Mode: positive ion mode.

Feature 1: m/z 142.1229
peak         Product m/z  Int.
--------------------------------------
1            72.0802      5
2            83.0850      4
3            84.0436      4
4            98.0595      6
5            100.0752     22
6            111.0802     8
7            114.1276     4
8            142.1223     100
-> Ion formula C8H16NO+; adduct and structure open. (p = 1.00). It comes off at 667 s.
Peak formulas, by exact mass: m/z 142.1223 C8H16NO+ (precursor); m/z 114.1276 C7H16N+ (loss of CO); m/z 111.0802 C7H11O+ (loss of CH5N); m/z 100.0752 C5H10NO+ (loss of C3H6); m/z 98.0595 C5H8NO+ (loss of C3H8); m/z 84.0436 C4H6NO+ (loss of C4H10); m/z 83.0850 C6H11+ (loss of C2H5NO); m/z 72.0802 C4H10N+ (loss of C4H6O)

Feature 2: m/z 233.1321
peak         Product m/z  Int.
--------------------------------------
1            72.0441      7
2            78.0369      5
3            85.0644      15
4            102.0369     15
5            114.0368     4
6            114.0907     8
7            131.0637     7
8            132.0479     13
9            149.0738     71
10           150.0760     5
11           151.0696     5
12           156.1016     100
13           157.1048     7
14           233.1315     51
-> Ion C10H21N2O2S+, likely [M+H]+ of C10H20N2O2S; structure open. Class: Carboxylic acids and derivatives. (p = 0.95). It comes off at 387 s.
Possible structures for C10H20N2O2S [M+H]+ (probability): CCC(C)C(=O)NCCC(=O)NCCS (in silico) 0.15; none of these 0.85
Peak formulas, by exact mass: m/z 233.1315 C10H21N2O2S+ (precursor); m/z 156.1016 C8H14NO2+ (loss of C2H7NS); m/z 149.0738 C5H13N2OS+ (loss of C5H8O); m/z 132.0479 C5H10NOS+; m/z 131.0637 C5H11N2S+; m/z 114.0907 C6H12NO+; m/z 114.0368 C5H8NS+; m/z 102.0369 C4H8NS+; m/z 85.0644 C5H9O+; m/z 78.0369 C2H8NS+; m/z 72.0441 C3H6NO+

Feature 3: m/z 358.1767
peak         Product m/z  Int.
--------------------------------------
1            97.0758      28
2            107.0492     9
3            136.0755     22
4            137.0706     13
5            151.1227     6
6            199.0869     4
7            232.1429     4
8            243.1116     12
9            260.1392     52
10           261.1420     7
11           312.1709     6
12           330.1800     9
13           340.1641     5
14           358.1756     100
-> Ion C19H24N3O4+, likely [M+H]+ of C19H23N3O4; structure open. (p = 0.97). It comes off at 307 s.
Peak formulas, by exact mass: m/z 358.1756 C19H24N3O4+ (precursor); m/z 340.1641 C19H22N3O3+ (loss of H2O); m/z 330.1800 C18H24N3O3+ (loss of CO); m/z 312.1709 C18H22N3O2+ (loss of CH2O2); m/z 260.1392 C14H18N3O2+ (loss of C5H6O2); m/z 243.1116 C14H15N2O2+; m/z 199.0869 C12H11N2O+; m/z 151.1227 C9H15N2+; m/z 137.0706 C7H9N2O+; m/z 136.0755 C8H10NO+; m/z 107.0492 C7H7O+; m/z 97.0758 C5H9N2+

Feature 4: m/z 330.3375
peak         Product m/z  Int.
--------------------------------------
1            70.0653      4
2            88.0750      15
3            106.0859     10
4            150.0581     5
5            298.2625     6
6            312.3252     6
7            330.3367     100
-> Ion formula C20H44NO2+; adduct and structure open. (p = 1.00). It comes off at 721 s.
Peak formulas, by exact mass: m/z 330.3367 C20H44NO2+ (precursor); m/z 312.3252 C20H42NO+ (loss of H2O)

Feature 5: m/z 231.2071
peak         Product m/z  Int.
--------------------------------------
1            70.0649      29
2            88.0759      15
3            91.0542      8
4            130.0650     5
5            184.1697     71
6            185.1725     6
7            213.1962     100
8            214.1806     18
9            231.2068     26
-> Ion C12H27N2O2+, likely [M+H]+ of C12H26N2O2; structure open. (p = 0.91). It comes off at 316 s.
Peak formulas, by exact mass: m/z 231.2068 C12H27N2O2+ (precursor); m/z 214.1806 C12H24NO2+ (loss of NH3); m/z 213.1962 C12H25N2O+ (loss of H2O); m/z 184.1697 C11H22NO+ (loss of CH5NO); m/z 91.0542 C7H7+; m/z 88.0759 C4H10NO+; m/z 70.0649 C4H8N+

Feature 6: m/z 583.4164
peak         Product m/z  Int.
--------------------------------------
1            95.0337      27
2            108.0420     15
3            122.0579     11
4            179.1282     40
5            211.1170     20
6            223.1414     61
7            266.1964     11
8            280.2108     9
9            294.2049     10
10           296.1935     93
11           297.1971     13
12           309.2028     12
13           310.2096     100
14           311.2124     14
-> No confident match or formula. It comes off at 608 s.

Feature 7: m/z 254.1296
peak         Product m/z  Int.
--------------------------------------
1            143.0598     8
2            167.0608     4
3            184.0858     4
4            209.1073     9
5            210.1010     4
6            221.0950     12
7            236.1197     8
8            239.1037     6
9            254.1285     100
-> Ion C15H16N3O+, likely [M+H]+ of C15H15N3O; structure open. (p = 0.93). It comes off at 538 s.
Peak formulas, by exact mass: m/z 254.1285 C15H16N3O+ (precursor); m/z 221.0950 C14H11N3+•; m/z 209.1073 C14H13N2+ (loss of CH3NO); m/z 184.0858 C11H10N3+ (loss of C4H6O); m/z 167.0608 C11H7N2+ (loss of C4H9NO); m/z 143.0598 C9H7N2+

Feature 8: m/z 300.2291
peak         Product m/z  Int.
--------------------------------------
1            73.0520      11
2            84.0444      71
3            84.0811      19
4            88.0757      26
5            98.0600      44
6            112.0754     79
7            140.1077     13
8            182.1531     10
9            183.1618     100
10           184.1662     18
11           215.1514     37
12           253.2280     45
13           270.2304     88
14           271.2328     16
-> Level 3: related to the [M+H]+ ion of Fragin, CCCCCCCC(=O)NCC(C(C)C)[N+]([O-])=NO, with +C2H2 (+26.0157 Da). (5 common, 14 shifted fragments) Ion C15H30N3O3+, neutral C15H29N3O3. Reads as C2H2 more (two carbons and a double bond). The link is tentative. It comes off at 648 s.
Peak formulas, by exact mass: m/z 182.1531 C11H20NO+; m/z 140.1077 C8H14NO+; m/z 112.0754 C6H10NO+; m/z 88.0757 C4H10NO+; m/z 84.0811 C5H10N+

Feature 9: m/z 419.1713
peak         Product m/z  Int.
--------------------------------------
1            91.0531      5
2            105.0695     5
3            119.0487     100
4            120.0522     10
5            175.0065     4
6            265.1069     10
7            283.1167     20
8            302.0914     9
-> Ion C22H27O8+, likely [M+H]+ of C22H26O8; structure open. Class: Benzene and substituted derivatives. (p = 0.92). It comes off at 516 s.
Peak formulas, by exact mass: m/z 283.1167 C14H19O6+; m/z 265.1069 C14H17O5+; m/z 119.0487 C8H7O+; m/z 105.0695 C8H9+; m/z 91.0531 C7H7+

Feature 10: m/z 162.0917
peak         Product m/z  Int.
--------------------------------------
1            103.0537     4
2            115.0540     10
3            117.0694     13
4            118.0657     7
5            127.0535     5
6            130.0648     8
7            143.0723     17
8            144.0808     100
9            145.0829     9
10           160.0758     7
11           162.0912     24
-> [M+H]+ of Indole-3-ethanol (C10H11NO); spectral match. OCCc1c[nH]c2ccccc12 The isomer Dereplicator Identification - Pediculine (CC1C=C(CO)c2ccncc21) fits about as well. Belongs to Organoheterocyclic compounds / Indoles and derivatives. It comes off at 300 s.
Peak formulas, by exact mass: m/z 162.0912 C10H12NO+ (precursor); m/z 144.0808 C10H10N+ (loss of H2O); m/z 143.0723 C10H9N+•; m/z 130.0648 C9H8N+ (loss of CH4O); m/z 127.0535 C10H7+ (loss of H2O + NH3); m/z 117.0694 C9H9+ (loss of CH3NO); m/z 115.0540 C9H7+ (loss of CH5NO); m/z 103.0537 C8H7+ (loss of C2H5NO)

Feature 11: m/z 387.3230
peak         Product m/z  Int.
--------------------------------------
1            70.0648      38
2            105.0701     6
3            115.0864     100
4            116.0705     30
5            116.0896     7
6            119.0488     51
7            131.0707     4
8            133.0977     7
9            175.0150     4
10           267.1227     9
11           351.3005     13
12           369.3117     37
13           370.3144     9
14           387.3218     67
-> Ion formula C21H43N2O4+; adduct and structure open. Class: Carboxylic acids and derivatives. (p = 1.00). It comes off at 615 s.
Peak formulas, by exact mass: m/z 387.3218 C21H43N2O4+ (precursor); m/z 369.3117 C21H41N2O3+ (loss of H2O); m/z 351.3005 C21H39N2O2+ (loss of 2 H2O); m/z 133.0977 C5H13N2O2+; m/z 119.0488 C8H7O+; m/z 116.0705 C5H10NO2+; m/z 115.0864 C5H11N2O+; m/z 105.0701 C8H9+; m/z 70.0648 C4H8N+

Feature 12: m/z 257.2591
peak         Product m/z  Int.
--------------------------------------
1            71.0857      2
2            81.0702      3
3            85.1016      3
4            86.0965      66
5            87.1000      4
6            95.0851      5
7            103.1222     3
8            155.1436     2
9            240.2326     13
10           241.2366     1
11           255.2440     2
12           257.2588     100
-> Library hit: CCCCCCCCCC(=O)NCCCCCN; C15H32N2O; [M+H]+. A positional isomer or stereoisomer could give the same spectrum. It comes off at 465 s.
Peak formulas, by exact mass: m/z 257.2588 C15H33N2O+ (precursor); m/z 240.2326 C15H30NO+ (loss of NH3); m/z 155.1436 C10H19O+ (*C(=O)CCCCCCCCC); m/z 103.1222 C5H15N2+ (*NCCCCCN); m/z 95.0851 C7H11+; m/z 86.0965 C5H12N+ (*CCCCCN); m/z 85.1016 C6H13+ (*CCCCCC); m/z 81.0702 C6H9+; m/z 71.0857 C5H11+ (*CCCCC)

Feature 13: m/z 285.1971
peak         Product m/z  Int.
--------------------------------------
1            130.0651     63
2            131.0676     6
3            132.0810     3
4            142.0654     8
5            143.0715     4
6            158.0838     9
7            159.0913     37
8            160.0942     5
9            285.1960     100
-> Ion C18H25N2O+, likely [M+H]+ of C18H24N2O; structure open. Class: Quinolines and derivatives. (p = 0.94). It comes off at 425 s.
Possible structures for C18H24N2O [M+H]+ (probability): CCCCCCCC(=O)NCc1ccnc2ccccc12 (in silico) 0.13; none of these 0.87
Peak formulas, by exact mass: m/z 285.1960 C18H25N2O+ (precursor); m/z 159.0913 C10H11N2+; m/z 158.0838 C10H10N2+•; m/z 142.0654 C10H8N+; m/z 132.0810 C9H10N+; m/z 130.0651 C9H8N+

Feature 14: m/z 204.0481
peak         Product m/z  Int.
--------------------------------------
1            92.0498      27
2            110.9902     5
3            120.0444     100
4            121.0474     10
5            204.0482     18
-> Ion formula C11H10NOS+; adduct and structure open. Class: Benzene and substituted derivatives. (p = 1.00). It comes off at 495 s.
Peak formulas, by exact mass: m/z 204.0482 C11H10NOS+ (precursor); m/z 120.0444 C7H6NO+ (loss of C4H4S); m/z 110.9902 C5H3OS+ (loss of C6H7N); m/z 92.0498 C6H6N+

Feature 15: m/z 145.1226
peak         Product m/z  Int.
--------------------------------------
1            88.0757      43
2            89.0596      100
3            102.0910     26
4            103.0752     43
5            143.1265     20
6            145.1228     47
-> Ion C8H17O2+, likely [M+H]+ of C8H16O2; structure open. (p = 0.99). It comes off at 551 s.
Possible structures for C8H16O2 [M+H]+ (probability): octanoate, CCCCCCCC(=O)O 0.44; Methyl heptanoate, CCCCCCC(=O)OC 0.16; 6-Methylheptanoic acid, CC(C)CCCCC(=O)O 0.05; 2-Methylheptanoic acid, CCCCCC(C)C(=O)O 0.05; 5-Methylheptanoic acid, CCC(C)CCCC(=O)O 0.04; none of these 0.26
Peak formulas, by exact mass: m/z 145.1228 C8H17O2+ (precursor); m/z 103.0752 C5H11O2+ (loss of C3H6)

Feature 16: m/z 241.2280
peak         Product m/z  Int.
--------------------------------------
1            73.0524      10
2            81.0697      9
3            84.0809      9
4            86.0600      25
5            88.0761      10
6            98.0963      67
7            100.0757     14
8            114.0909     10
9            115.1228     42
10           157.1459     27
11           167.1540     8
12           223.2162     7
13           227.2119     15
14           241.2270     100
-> Best ion formula, uncertain: C14H29N2O+. (p = 0.78). It comes off at 603 s.
Peak formulas, by exact mass: m/z 241.2270 C14H29N2O+ (precursor); m/z 227.2119 C13H27N2O+ (loss of CH2); m/z 223.2162 C14H27N2+ (loss of H2O); m/z 167.1540 C10H19N2+ (loss of C4H10O); m/z 115.1228 C6H15N2+; m/z 114.0909 C6H12NO+; m/z 100.0757 C5H10NO+; m/z 98.0963 C6H12N+; m/z 88.0761 C4H10NO+; m/z 86.0600 C4H8NO+; m/z 84.0809 C5H10N+; m/z 81.0697 C6H9+

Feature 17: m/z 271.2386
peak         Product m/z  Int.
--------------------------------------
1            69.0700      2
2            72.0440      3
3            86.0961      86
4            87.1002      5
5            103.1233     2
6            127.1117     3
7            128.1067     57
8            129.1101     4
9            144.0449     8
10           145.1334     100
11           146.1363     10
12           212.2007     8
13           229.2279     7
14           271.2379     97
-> Ion C15H31N2O2+, likely [M+H]+ of C15H30N2O2; structure open. (p = 0.99). It comes off at 449 s.
Possible structures for C15H30N2O2 [M+H]+ (probability): CCCCCCCC(=O)NCCCCCNC(C)=O (in silico) 0.22; none of these 0.78
Peak formulas, by exact mass: m/z 271.2379 C15H31N2O2+ (precursor); m/z 229.2279 C13H29N2O+ (loss of C2H2O); m/z 212.2007 C13H26NO+ (loss of C2H5NO); m/z 145.1334 C7H17N2O+; m/z 128.1067 C7H14NO+; m/z 86.0961 C5H12N+

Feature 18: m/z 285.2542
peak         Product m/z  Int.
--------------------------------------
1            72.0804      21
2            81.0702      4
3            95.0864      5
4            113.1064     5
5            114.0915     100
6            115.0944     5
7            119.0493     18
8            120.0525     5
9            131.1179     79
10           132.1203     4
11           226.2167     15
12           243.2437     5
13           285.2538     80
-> Ion C16H33N2O2+, likely [M+H]+ of C16H32N2O2; structure open. (p = 0.99). It comes off at 535 s.
Possible structures for C16H32N2O2 [M+H]+ (probability): CCCCCCCCCC(=O)NCCCCNC(C)=O (in silico) 0.21; none of these 0.79
Peak formulas, by exact mass: m/z 285.2538 C16H33N2O2+ (precursor); m/z 243.2437 C14H31N2O+ (loss of C2H2O); m/z 226.2167 C14H28NO+ (loss of C2H5NO); m/z 131.1179 C6H15N2O+; m/z 119.0493 C8H7O+; m/z 114.0915 C6H12NO+; m/z 113.1064 C6H13N2+; m/z 95.0864 C7H11+; m/z 81.0702 C6H9+; m/z 72.0804 C4H10N+

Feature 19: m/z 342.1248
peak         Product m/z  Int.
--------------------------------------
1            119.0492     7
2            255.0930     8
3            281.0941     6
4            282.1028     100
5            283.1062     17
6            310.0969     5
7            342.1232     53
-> Ion C21H16N3O2+, likely [M+H]+ of C21H15N3O2; structure open. (p = 0.96). It comes off at 509 s.
Possible structures for C21H15N3O2 [M+H]+ (probability): COC(=O)c1cc2c([nH]c3ccccc32)c(-c2c[nH]c3ccccc23)n1 0.45; COC(=O)c1cc2c([nH]c3ccccc32)c(-c2cc3ccccc3[nH]2)n1 0.17; none of these 0.38
Peak formulas, by exact mass: m/z 342.1232 C21H16N3O2+ (precursor); m/z 310.0969 C20H12N3O+ (loss of CH4O); m/z 282.1028 C19H12N3+ (loss of C2H4O2); m/z 119.0492 C8H7O+

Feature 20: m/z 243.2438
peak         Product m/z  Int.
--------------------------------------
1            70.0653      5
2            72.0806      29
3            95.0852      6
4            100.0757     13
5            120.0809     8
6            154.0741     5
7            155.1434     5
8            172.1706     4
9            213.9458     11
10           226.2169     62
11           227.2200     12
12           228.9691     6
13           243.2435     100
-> Ion C14H31N2O+, likely [M+H]+ of C14H30N2O; structure open. (p = 0.98). It comes off at 449 s.
Peak formulas, by exact mass: m/z 243.2435 C14H31N2O+ (precursor); m/z 226.2169 C14H28NO+ (loss of NH3); m/z 155.1434 C10H19O+ (loss of C4H12N2); m/z 100.0757 C5H10NO+; m/z 95.0852 C7H11+; m/z 72.0806 C4H10N+; m/z 70.0653 C4H8N+

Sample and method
Sample origin: Burkholderia
Acquired on: impact
Medium: LB
Strain: Burkholderia cenocepacia K56-2
Genotype: wild type
Extract: ethyl acetate
Data set: Burkholderia trimethoprim LB
